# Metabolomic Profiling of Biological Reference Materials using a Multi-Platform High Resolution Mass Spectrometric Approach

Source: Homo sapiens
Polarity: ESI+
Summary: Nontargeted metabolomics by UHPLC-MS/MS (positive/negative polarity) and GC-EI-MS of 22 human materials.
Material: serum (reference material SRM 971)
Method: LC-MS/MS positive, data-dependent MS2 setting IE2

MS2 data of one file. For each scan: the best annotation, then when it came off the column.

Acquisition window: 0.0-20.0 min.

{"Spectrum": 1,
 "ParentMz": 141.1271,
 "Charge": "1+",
 "ms2": [[67.0543,74,"C5H7+ (loss of C4H10O)"],[67.9347,38],[71.0491,534,"C4H7O+ (loss of C5H10)"],[71.0855,695,"C5H11+ (loss of C4H6O)"],[72.9370,69],[75.0997,32],[81.0699,188,"C6H9+ (loss of C3H8O)"],[82.0135,50],[95.0600,45],[95.0854,100,"C7H11+ (loss of C2H6O)"],[99.0803,450,"C6H11O+ (loss of C3H6)"],[100.0241,369],[113.0712,30],[113.9636,76],[116.9722,59],[117.9754,54],[118.0346,229],[118.9671,75],[123.0795,36],[131.9742,42],[136.0004,40],[141.1272,1000,"C9H17O+ precursor"]]}
Call: Composition C9H17O+; not identified further. Eluted at 11.3 min.

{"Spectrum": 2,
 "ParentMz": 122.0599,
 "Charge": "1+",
 "ms2": [[53.0389,38,"C4H5+ (loss of C3H3NO)"],[56.9651,71],[61.9554,14],[78.9964,18],[79.0179,154,"C5H3O+ (loss of C2H5N)"],[79.0541,82,"C6H7+ (loss of HNCO)"],[80.9312,46],[88.0232,203],[92.0827,16],[94.0651,486,"C6H8N+ (loss of CO)"],[95.0491,128,"C6H7O+ (loss of HCN)"],[95.0603,35],[97.0075,48],[97.0283,21],[98.9416,16],[99.0035,15],[104.0493,86,"C7H6N+ (loss of H2O)"],[105.0333,96,"C7H5O+ (loss of NH3)"],[105.0448,24],[109.0468,22],[122.0599,1000,"C7H8NO+ precursor"]]}
Call: Composition C7H8NO+; not identified further. Eluted at 10.4 min.
Candidates, with the chance of each: Benzamide, NC(=O)c1ccccc1 as [M+H]+, p=8%; Gabaculine, NC1C=CC=C(C(=O)O)C1 as [M+H-H2O]+, p=7%; NC=C1C=CC=CC1=O as [M+H]+, p=3%; 6-aminocyclohexa-1,3-diene-1-carboxylic acid, NC1CC=CC=C1C(=O)O as [M+H-H2O]+, p=3%; something else, p=79%

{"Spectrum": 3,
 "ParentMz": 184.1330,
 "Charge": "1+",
 "ms2": [[60.0810,95,"C3H10N+ (loss of C7H8O2)"],[69.0698,148,"C5H9+ (loss of C5H9NO2)"],[86.0965,496,"C5H12N+ (loss of C5H6O2)"],[93.0699,110,"C7H9+ (loss of C3H9NO2)"],[97.1012,243,"C7H13+ (loss of C3H5NO2)"],[121.1012,556,"C9H13+ (loss of CH5NO2)"],[124.9997,191],[138.1277,359,"C9H16N+ (loss of CH2O2)"],[139.1111,473,"C9H15O+ (loss of CH3NO)"],[143.0490,122],[156.1381,153,"C9H18NO+ (loss of CO)"],[184.1332,1000,"C10H18NO2+ precursor"]]}
Call: Composition C10H18NO2+; not identified further. Eluted at 10.6 min.

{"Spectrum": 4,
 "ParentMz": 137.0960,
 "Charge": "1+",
 "ms2": [[55.0546,55,"C4H7+ (loss of C5H6O)"],[57.0702,60,"C4H9+ (loss of C5H4O)"],[59.8911,28],[67.0543,303,"C5H7+ (loss of C4H6O)"],[69.0335,128,"C4H5O+ (loss of C5H8)"],[69.0700,62,"C5H9+ (loss of C4H4O)"],[79.0540,53,"C6H7+ (loss of C3H6O)"],[81.0698,679,"C6H9+ (loss of C3H4O)"],[91.0540,149,"C7H7+ (loss of C2H6O)"],[93.0699,222,"C7H9+ (loss of C2H4O)"],[95.0490,108,"C6H7O+ (loss of C3H6)"],[95.0854,906,"C7H11+ (loss of C2H2O)"],[109.0647,73,"C7H9O+ (loss of C2H4)"],[109.1011,287,"C8H13+ (loss of CO)"],[119.0854,144,"C9H11+ (loss of H2O)"],[137.0961,1000,"C9H13O+ precursor"]]}
Call: Composition C9H13O+; not identified further. Eluted at 11.0 min.

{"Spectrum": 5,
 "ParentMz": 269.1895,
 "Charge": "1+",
 "ms2": [[81.0701,29,"C6H9+ (loss of C13H16O)"],[97.0648,73,"C6H9O+ (loss of C13H16)"],[105.0698,31,"C8H9+ (loss of C11H16O)"],[107.0856,18,"C8H11+ (loss of C11H14O)"],[123.0801,16,"C8H11O+ (loss of C11H14)"],[131.0851,25,"C10H11+ (loss of C9H14O)"],[133.1012,18,"C10H13+ (loss of C9H12O)"],[145.1013,33,"C11H13+ (loss of C8H12O)"],[155.0854,32,"C12H11+ (loss of C7H14O)"],[157.1007,55,"C12H13+ (loss of C7H12O)"],[159.1168,38,"C12H15+ (loss of C7H10O)"],[161.0959,16,"C11H13O+ (loss of C8H12)"],[169.1016,19,"C13H13+ (loss of C6H12O)"],[173.1325,69,"C13H17+ (loss of C6H8O)"],[183.1172,24,"C14H15+ (loss of C5H10O)"],[187.1107,18,"C13H15O+ (loss of C6H10)"],[195.1167,79,"C15H15+ (loss of C4H10O)"],[197.1323,17,"C15H17+ (loss of C4H8O)"],[209.1322,45,"C16H17+ (loss of C3H8O)"],[211.1478,162,"C16H19+ (loss of C3H6O)"],[213.1268,31,"C15H17O+ (loss of C4H8)"],[225.1637,30,"C17H21+ (loss of C2H4O)"],[227.1434,20,"C16H19O+ (loss of C3H6)"],[227.1793,42,"C17H23+ (loss of C2H2O)"],[228.2310,20],[241.1948,31,"C18H25+ (loss of CO)"],[251.1785,174,"C19H23+ (loss of H2O)"],[269.1898,1000,"C19H25O+ precursor"]]}
Call: Composition C19H25O+; not identified further. Class: Steroids and steroid derivatives. Eluted at 10.6 min.
Candidates, with the chance of each: CC12CCC3C(=CC=C4C=CCCC43C)C1CCC2=O as [M+H]+, p=10%; CC12CCC3C(=CC=C4CC(O)CCC43C)C1CCC2=O as [M+H-H2O]+, p=6%; something else, p=84%

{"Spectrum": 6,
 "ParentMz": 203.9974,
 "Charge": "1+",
 "ms2": [[60.0445,37,"C2H6NO+ (loss of C6H2Cl2)"],[72.8991,8],[104.1072,10],[107.0486,10,"C7H7O+ (loss of CHCl2N)"],[121.0644,14],[132.0444,55],[133.0519,135],[140.0260,61,"C7H7ClN+ (loss of CHClO)"],[158.9767,14,"C7H5Cl2+ (loss of CH3NO)"],[168.0204,65,"C8H7ClNO+ (loss of HCl)"],[169.0286,223,"C8H8ClNO+•"],[181.9872,10],[186.9719,19,"C8H5Cl2O+ (loss of NH3)"],[203.9975,1000,"C8H8Cl2NO+ precursor"]]}
Call: Composition C8H8Cl2NO+; not identified further. Eluted at 10.5 min.

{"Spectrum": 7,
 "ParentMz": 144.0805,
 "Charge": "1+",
 "ms2": [[60.0446,28],[67.9320,21],[68.9944,20],[70.0650,53],[79.0179,22],[84.0443,24],[84.9596,135],[85.0284,64],[88.0233,27],[98.0601,175],[98.0962,73],[102.9701,62],[103.0541,1000,"C8H7+ (loss of C2H3N)"],[120.0233,25],[120.9647,65],[126.0554,24]]}
Call: Composition C10H10N+; not identified further. Eluted at 10.3 min.

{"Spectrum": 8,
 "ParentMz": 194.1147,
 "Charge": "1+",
 "ms2": [[105.0692,30],[120.0806,1000,"C8H10N+ (loss of CH7NaO2)"],[130.0649,36],[148.0754,321],[166.0866,40],[194.1157,273,"C9H17NNaO2+ precursor"]]}
Call: Composition C9H17NNaO2+; not identified further. This ion alone may not settle the call. Eluted at 10.3 min.

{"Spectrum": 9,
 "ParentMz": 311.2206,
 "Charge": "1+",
 "ms2": [[81.0699,123,"C6H9+"],[93.0697,62,"C7H9+"],[107.0857,68,"C8H11+"],[109.1012,81,"C8H13+"],[121.1007,54,"C9H13+ (loss of C9H18O4)"],[127.1319,55],[131.0857,82,"C10H11+ (loss of C8H20O4)"],[139.9459,57],[145.1006,67,"C11H13+ (loss of C7H18O4)"],[159.1162,73,"C12H15+ (loss of C6H16O4)"],[167.1065,73,"C10H15O2+ (loss of C8H16O2)"],[173.1321,77],[257.1897,89,"C18H25O+ (loss of 3 H2O)"],[265.2169,88,"C17H29O2+ (loss of CH2O2)"],[275.2002,536,"C18H27O2+ (loss of 2 H2O)"],[293.2104,1000,"C18H29O3+ (loss of H2O)"],[311.2204,135,"C18H31O4+ precursor"]]}
Call: Composition C18H31O4+; not identified further. Eluted at 12.8 min.

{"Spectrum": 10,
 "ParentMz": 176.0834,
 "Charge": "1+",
 "ms2": [[55.0545,271,"C4H7+ (loss of C4H8ClNO)"],[81.0698,553,"C6H9+ (loss of C2H6ClNO)"],[86.0599,54,"C4H8NO+ (loss of C4H7Cl)"],[95.0855,808,"C7H11+ (loss of CH4ClNO)"],[97.1012,388,"C7H13+ (loss of CH2ClNO)"],[98.0597,51,"C5H8NO+ (loss of C3H7Cl)"],[98.0963,422,"C6H12N+ (loss of C2H3ClO)"],[101.9502,44],[105.0698,60],[119.0714,40],[123.0802,448],[125.0024,106],[130.0650,73],[140.1066,1000,"C8H14NO+ (loss of HCl)"],[152.9635,102],[176.0833,737,"C8H15ClNO+ precursor"]]}
Call: Composition C8H15ClNO+; not identified further. Eluted at 10.9 min.

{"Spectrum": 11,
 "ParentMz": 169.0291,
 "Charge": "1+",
 "ms2": [[56.0497,109,"C3H6N+ (loss of C2H5Cl2N)"],[57.9657,25],[68.0496,100,"C4H6N+ (loss of CH5Cl2N)"],[69.0447,42],[70.0652,416,"C4H8N+ (loss of CH3Cl2N)"],[80.0493,117],[81.0572,46],[82.0650,363,"C5H8N+ (loss of H3Cl2N)"],[84.0806,220,"C5H10N+ (loss of HCl2N)"],[90.0101,43,"C3H5ClN+ (loss of C2H6ClN)"],[97.0758,45],[98.0837,221],[99.0915,1000,"C5H11N2+ (loss of Cl2)"],[104.0259,154,"C4H7ClN+ (loss of CH4ClN)"],[116.0259,39],[118.0416,646,"C5H9ClN+ (loss of H2ClN)"],[152.0023,31],[169.0289,256,"C5H11Cl2N2+ precursor"]]}
Call: Composition C5H11Cl2N2+; not identified further. May be an in-source fragment. Eluted at 11.5 min.

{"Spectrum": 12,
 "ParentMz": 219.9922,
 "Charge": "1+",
 "ms2": [[142.0048,38,"C6H5ClNO+ (loss of C2H3ClO)"],[143.0130,163,"C6H6ClNO+•"],[146.0598,64],[173.1026,12],[177.9818,474,"C6H6Cl2NO+ (loss of C2H2O)"],[219.9922,1000,"C8H8Cl2NO2+ precursor"]]}
Call: Likely formula C8H7Cl2NO2 ([M+H]+, ion C8H8Cl2NO2+). Eluted at 11.1 min.
Candidates for C8H7Cl2NO2 [M+H]+, with the chance of each: N-(3,5-dichloro-4-hydroxyphenyl)acetamide, CC(=O)Nc1cc(Cl)c(O)c(Cl)c1, p=46%; N-(2,5-dichloro-4-hydroxyphenyl)acetamide, CC(=O)Nc1cc(Cl)c(O)cc1Cl, p=3%; something else, p=51%

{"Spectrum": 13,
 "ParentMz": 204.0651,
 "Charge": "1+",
 "ms2": [[60.0446,47],[130.0650,178,"C9H8N+ (loss of C2H2O3)"],[144.0524,28],[148.0755,1000,"C9H10NO+ (loss of C2O2)"],[158.0599,384,"C10H8NO+ (loss of CH2O2)"],[176.0706,176,"C10H10NO2+ (loss of CO)"],[186.0553,78,"C11H8NO2+ (loss of H2O)"],[204.0652,240,"C11H10NO3+ precursor"]]}
Call: Likely formula C11H9NO3 ([M+H]+, ion C11H10NO3+). Eluted at 10.7 min.
Candidates for C11H9NO3 [M+H]+, with the chance of each: Indole-3-pyrubate, O=C(O)C(=O)Cc1c[nH]c2ccccc12, p=18%; something else, p=82%

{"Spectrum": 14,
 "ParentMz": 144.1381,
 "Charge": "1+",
 "ms2": [[55.0545,28,"C4H7+ (loss of C4H11NO)"],[56.0498,23,"C3H6N+ (loss of C5H12O)"],[57.0702,88,"C4H9+ (loss of C4H9NO)"],[60.0445,33,"C2H6NO+ (loss of C6H12)"],[70.0651,42,"C4H8N+ (loss of C4H10O)"],[74.0599,62,"C3H8NO+ (loss of C5H10)"],[84.0442,27],[84.9597,32],[85.0284,110],[88.0755,229,"C4H10NO+ (loss of C4H8)"],[98.0598,199],[98.0964,121,"C6H12N+ (loss of C2H6O)"],[102.0911,74,"C5H12NO+ (loss of C3H6)"],[116.9713,25],[120.9648,112],[121.9658,66],[126.0553,55],[139.1498,29],[144.1382,1000,"C8H18NO+ precursor"]]}
Call: Likely formula C8H17NO ([M+H]+, ion C8H18NO+). Eluted at 13.1 min.
Candidates for C8H17NO [M+H]+, with the chance of each: Octanamide, CCCCCCCC(N)=O, p=49%; something else, p=51%

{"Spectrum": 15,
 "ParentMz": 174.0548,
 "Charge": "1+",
 "ms2": [[57.0789,19],[83.9670,19],[130.0395,26],[130.9660,24],[132.0805,37],[133.0648,117],[146.0600,294,"C9H8NO+ (loss of CO)"],[172.0389,43],[174.0547,1000,"C10H8NO2+ precursor"]]}
Call: Likely formula C10H7NO2 ([M+H]+, ion C10H8NO2+). Eluted at 11.9 min.
Candidates for C10H7NO2 [M+H]+, with the chance of each: N-Phenylmaleimide, O=C1C=CC(=O)N1c1ccccc1, p=19%; 5-hydroxyquinoline-3-carbaldehyde, O=Cc1cnc2cccc(O)c2c1, p=4%; 2-quinolinecarboxylic acid, O=C(O)c1ccc2ccccc2n1, p=4%; something else, p=73%

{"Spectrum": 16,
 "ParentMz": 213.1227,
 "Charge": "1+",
 "ms2": [[86.0961,46,"C5H12N+ (loss of C5H5NO3)"],[88.0756,92,"C4H10NO+ (loss of C6H7NO2)"],[99.0552,181,"C4H7N2O+ (loss of C6H10O2)"],[124.1120,60,"C8H14N+ (loss of C2H3NO3)"],[153.0907,46,"C9H13O2+ (loss of CH4N2O)"],[167.1177,540,"C9H15N2O+ (loss of CH2O2)"],[170.1176,212,"C9H16NO2+ (loss of HNCO)"],[195.1135,158,"C10H15N2O2+ (loss of H2O)"],[198.0436,39],[213.1231,1000,"C10H17N2O3+ precursor"]]}
Call: Likely formula C10H16N2O3 ([M+H]+, ion C10H17N2O3+). Eluted at 10.6 min.

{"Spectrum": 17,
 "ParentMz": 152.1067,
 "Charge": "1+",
 "ms2": [[91.0544,47,"C7H7+ (loss of C2H7NO)"],[110.0600,1000,"C6H8NO+ (loss of C3H6)"],[129.0201,85],[132.1776,39]]}
Call: Likely formula C9H13NO ([M+H]+, ion C9H14NO+). Eluted at 12.1 min.
Candidates for C9H13NO [M+H]+, with the chance of each: 4-Isopropoxyaniline, CC(C)Oc1ccc(N)cc1, p=28%; something else, p=72%

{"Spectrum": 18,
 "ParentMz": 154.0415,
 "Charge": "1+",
 "ms2": [[62.8887,22],[71.9402,174],[71.9518,38],[74.9348,21],[89.9506,46],[91.0541,191,"C7H7+ (loss of CH2ClN)"],[92.0619,37],[112.9666,161],[118.0649,359,"C8H8N+ (loss of HCl)"],[119.0728,1000,"C8H9N+•"],[130.9770,91],[136.0750,52],[148.9765,31],[154.0414,984,"C8H9ClN+ precursor"]]}
Call: Composition C8H9ClN+; not identified further. Eluted at 12.0 min.
Candidates for C8H8ClN [M+H]+, with the chance of each: 5-chloro-2,3-dihydro-1H-indole, Clc1ccc2c(c1)CCN2, p=12%; 4-chloro-2,3-dihydro-1H-indole, Clc1cccc2c1CCN2, p=8%; 7-chloro-2,3-dihydro-1H-indole, Clc1cccc2c1NCC2, p=7%; 6-chloro-2,3-dihydro-1H-indole, Clc1ccc2c(c1)NCC2, p=3%; something else, p=70%

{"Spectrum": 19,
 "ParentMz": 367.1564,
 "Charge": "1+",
 "ms2": [[81.0697,47,"C6H9+"],[93.0697,36],[103.0389,57,"C4H7O3+"],[123.0802,72,"C8H11O+"],[145.1016,39],[147.1167,159,"C11H15+"],[155.0850,70,"C12H11+"],[159.1164,72,"C12H15+"],[173.1320,46,"C13H17+ (loss of C6H10O5S)"],[181.1379,37],[185.1318,38],[203.1425,63,"C14H19O+ (loss of C5H8O4S)"],[241.1951,66,"C18H25+ (loss of CH2O5S)"],[251.1792,259],[269.1896,1000,"C19H25O+ (loss of H2O4S)"],[281.1339,87],[287.1982,45],[367.1595,397,"C19H27O5S+ precursor"]]}
Call: Likely formula C19H26O5S ([M+H]+, ion C19H27O5S+). Class: Steroids and steroid derivatives. Eluted at 12.0 min.
Candidates, with the chance of each: CC12CCC(OS(=O)(=O)O)CC1=CCC1C2=CCC2(C)C(=O)CCC12 as [M+H]+, p=18%; 3beta-sulfooxy-16alpha-hydroxy-androst-5-en-17-one, CC12CCC3C(CC=C4CC(OS(=O)(=O)O)CCC43C)C1CC(O)C2=O as [M+H-H2O]+, p=11%; CC12CCC3C(CC=C4CC(O)CCC43C)C1CC(OS(=O)(=O)O)C2=O as [M+H-H2O]+, p=7%; something else, p=64%

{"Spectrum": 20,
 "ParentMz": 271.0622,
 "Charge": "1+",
 "ms2": [[61.9503,23],[119.9518,28],[144.8229,22],[175.1012,22],[192.0806,183,"C14H10N+ (loss of CH2ClNO)"],[193.0884,1000,"C14H11N+•"],[194.0963,214,"C14H12N+ (loss of CClNO)"],[220.0754,81,"C15H10NO+ (loss of H2ClN)"],[235.0861,346,"C15H11N2O+ (loss of HCl)"],[236.0935,180,"C15H12N2O+•"],[252.7582,27],[271.0628,664,"C15H12ClN2O+ precursor"]]}
Call: Likely formula C15H11ClN2O ([M+H]+, ion C15H12ClN2O+). Class: Benzazepines. Eluted at 12.4 min.
Candidates for C15H11ClN2O [M+H]+, with the chance of each: N-chlorobenzo[b][1]benzazepine-11-carboxamide, O=C(NCl)N1c2ccccc2C=Cc2ccccc21, p=46%; N=C(OCl)N1c2ccccc2C=Cc2ccccc21 (in silico), p=3%; something else, p=51%

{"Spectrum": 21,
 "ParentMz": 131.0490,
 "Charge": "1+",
 "ms2": [[71.9292,43],[89.9396,35],[103.0541,1000,"C8H7+ (loss of CO)"],[104.0575,47],[107.9503,55],[125.9609,87],[131.0490,67,"C9H7O+ precursor"]]}
Call: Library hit: Cinnamic acid; C9H8O2; [M+H-H2O]+; O=C(O)C=Cc1ccccc1. Belongs to Cinnamic acids and derivatives. Eluted at 10.2 min.
